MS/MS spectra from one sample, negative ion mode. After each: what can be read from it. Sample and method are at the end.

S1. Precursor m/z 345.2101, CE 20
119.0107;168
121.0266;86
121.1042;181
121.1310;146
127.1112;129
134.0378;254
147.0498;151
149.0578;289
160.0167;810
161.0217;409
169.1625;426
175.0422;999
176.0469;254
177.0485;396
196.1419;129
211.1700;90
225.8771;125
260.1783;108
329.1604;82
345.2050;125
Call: No annotation. RT 81 s.

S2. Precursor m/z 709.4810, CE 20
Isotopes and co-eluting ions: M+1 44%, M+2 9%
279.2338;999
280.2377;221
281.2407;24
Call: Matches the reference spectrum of *OCC(COP(=O)(O)OC)O* with * = 2 chains, 36:4 in total: C40H71O8P, ion [M-H]-. Only the total of carbons and double bonds is known. RT 231 s.
Peak formulas, by exact mass: m/z 279.2338 C18H31O2-

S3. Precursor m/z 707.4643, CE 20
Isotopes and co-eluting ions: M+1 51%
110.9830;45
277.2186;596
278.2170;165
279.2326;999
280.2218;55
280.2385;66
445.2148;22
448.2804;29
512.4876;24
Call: C40H68O8P-; most likely C40H69O8P as [M-H]-. No structure assigned. Class: Glycerophospholipids. RT 221 s.
Peak formulas, by exact mass: m/z 277.2186 C18H29O2-; m/z 279.2326 C18H31O2-
Possible structures for C40H69O8P [M-H]- (probability): CCCCCC=CCC=CCC=CCCCCC(=O)OCC(COP(=O)(O)OC)OC(=O)CCCCCCCC=CCC=CCCCCC (in silico), p=0.16; other, p=0.84

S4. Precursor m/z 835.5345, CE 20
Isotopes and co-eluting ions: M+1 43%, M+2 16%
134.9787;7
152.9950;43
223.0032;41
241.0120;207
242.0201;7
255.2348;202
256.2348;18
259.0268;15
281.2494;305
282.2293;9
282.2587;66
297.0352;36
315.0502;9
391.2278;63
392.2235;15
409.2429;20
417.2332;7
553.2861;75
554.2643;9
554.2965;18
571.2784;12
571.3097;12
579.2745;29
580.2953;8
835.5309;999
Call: Lipid: PI 16:0_18:1 (C43H81O13P, [M-H]-). RT 235 s.
Peak formulas, by exact mass: m/z 152.9950 C3H6O5P-; m/z 255.2348 C16H31O2-; m/z 259.0268 C13H7O6-; m/z 281.2494 C18H33O2-; m/z 835.5309 precursor

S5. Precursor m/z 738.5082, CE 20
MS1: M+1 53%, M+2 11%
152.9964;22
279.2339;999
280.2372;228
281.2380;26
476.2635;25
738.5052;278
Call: C41H73NO8P-; most likely C41H74NO8P as [M-H]-. No structure assigned. Class: Glycerophospholipids. RT 209 s.
Peak formulas, by exact mass: m/z 279.2339 C18H31O2-; m/z 738.5052 precursor

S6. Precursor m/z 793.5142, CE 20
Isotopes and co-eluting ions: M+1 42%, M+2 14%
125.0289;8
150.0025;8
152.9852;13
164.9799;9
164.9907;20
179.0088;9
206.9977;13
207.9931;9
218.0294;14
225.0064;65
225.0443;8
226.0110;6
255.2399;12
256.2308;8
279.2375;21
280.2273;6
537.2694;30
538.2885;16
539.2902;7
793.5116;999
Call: SQDG 32:0, C41H78O12S, [M-H]-; sulfoquinovosyldiacylglycerol by its class-specific fragments. RT 229 s.
Peak formulas, by exact mass: m/z 125.0289 C3H9O3S-; m/z 152.9852 C3H5O5S-; m/z 225.0443 C7H13O6S-; m/z 537.2694 C25H45O10S-; m/z 793.5116 precursor

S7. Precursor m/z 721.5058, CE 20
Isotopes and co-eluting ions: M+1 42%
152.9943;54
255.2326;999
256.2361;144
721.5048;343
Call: Head-group and chain ions give phosphatidylglycerol (or its isomer BMP): PG 16:0_16:0, C38H75O10P, [M-H]-. RT 238 s.
Peak formulas, by exact mass: m/z 152.9943 C3H6O5P-; m/z 255.2326 C16H31O2-; m/z 721.5048 precursor

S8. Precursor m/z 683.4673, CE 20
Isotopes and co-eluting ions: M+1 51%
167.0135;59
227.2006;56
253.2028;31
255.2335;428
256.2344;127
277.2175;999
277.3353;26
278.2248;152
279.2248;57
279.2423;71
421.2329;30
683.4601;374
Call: C38H69O8P, seen as [M-H]-: *OCC(COP(=O)(O)OC)O* with * = 2 chains, 34:3 in total. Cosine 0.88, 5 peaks. RT 231 s.
Peak formulas, by exact mass: m/z 255.2335 C16H31O2-; m/z 277.2175 C18H29O2-; m/z 683.4601 precursor

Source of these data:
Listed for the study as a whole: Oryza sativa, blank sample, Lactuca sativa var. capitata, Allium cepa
Instrument: Waters Xevo G2 Q-Tof
Run details: organism: Zingiber officinale; tissue: rhizome
Data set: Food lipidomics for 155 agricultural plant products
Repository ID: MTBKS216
